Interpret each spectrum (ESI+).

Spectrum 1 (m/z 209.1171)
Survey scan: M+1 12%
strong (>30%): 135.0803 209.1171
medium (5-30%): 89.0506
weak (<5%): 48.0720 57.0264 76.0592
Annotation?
The ion is C12H17O3+. Confidence 0.99. Eluted at 0.2 min. Energy setting: 23.

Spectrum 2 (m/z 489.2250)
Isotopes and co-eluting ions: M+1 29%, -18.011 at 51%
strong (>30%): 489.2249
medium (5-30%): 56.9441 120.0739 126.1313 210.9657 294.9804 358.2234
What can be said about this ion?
No annotation. Eluted at 0.3 min. Energy setting: 23.

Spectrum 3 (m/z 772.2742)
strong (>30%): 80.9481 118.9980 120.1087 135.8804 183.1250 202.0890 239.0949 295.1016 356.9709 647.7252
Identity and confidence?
No confident match or formula. Eluted at 0.3 min. Energy setting: 23.

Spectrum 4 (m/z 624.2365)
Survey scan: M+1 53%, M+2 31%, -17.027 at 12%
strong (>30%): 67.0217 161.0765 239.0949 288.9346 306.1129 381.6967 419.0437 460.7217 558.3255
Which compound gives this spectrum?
No confident match or formula. Eluted at 0.5 min. Energy setting: 23.

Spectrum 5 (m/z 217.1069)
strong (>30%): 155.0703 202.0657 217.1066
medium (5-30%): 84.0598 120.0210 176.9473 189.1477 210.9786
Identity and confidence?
Unknown. Eluted at 0.7 min. Energy setting: 23.

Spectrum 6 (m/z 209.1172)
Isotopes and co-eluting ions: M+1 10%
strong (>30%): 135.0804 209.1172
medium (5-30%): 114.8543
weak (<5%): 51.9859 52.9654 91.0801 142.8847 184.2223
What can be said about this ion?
The ion is C12H17O3+. Confidence 0.96. Eluted at 0.8 min. Energy setting: 23.

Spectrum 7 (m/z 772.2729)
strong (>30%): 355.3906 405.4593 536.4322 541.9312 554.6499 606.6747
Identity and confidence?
No confident match or formula. Eluted at 0.9 min. Energy setting: 23.

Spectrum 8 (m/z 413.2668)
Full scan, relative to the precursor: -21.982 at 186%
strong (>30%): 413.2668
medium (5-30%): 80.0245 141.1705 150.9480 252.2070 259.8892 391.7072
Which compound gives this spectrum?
Unknown. Eluted at 1.0 min. Energy setting: 23.

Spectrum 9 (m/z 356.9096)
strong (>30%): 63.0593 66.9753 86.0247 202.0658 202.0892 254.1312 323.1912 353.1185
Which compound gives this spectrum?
No annotation. Eluted at 1.0 min. Energy setting: 23.

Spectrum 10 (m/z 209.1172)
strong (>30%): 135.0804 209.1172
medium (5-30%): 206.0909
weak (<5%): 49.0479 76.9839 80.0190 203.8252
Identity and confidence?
The ion is C12H17O3+. Confidence 0.97. Eluted at 1.1 min. Energy setting: 23.

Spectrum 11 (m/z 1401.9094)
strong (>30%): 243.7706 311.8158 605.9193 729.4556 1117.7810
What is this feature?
Unassigned. Eluted at 1.2 min. Energy setting: 23.

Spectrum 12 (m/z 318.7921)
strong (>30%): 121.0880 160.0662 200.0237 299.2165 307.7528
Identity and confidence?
No annotation. Eluted at 1.3 min. Energy setting: 23.

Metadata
Organism: Homo sapiens
Instrument: Thermo Orbitrap Exploris 240
Study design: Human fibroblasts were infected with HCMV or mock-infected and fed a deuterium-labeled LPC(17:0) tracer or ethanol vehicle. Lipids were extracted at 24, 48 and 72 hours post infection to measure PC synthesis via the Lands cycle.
Strain: HFF-hTERT fibroblasts
Time: 48 hours post infection
Material: cultured fibroblast cells
Treatment: mock infection
Dataset: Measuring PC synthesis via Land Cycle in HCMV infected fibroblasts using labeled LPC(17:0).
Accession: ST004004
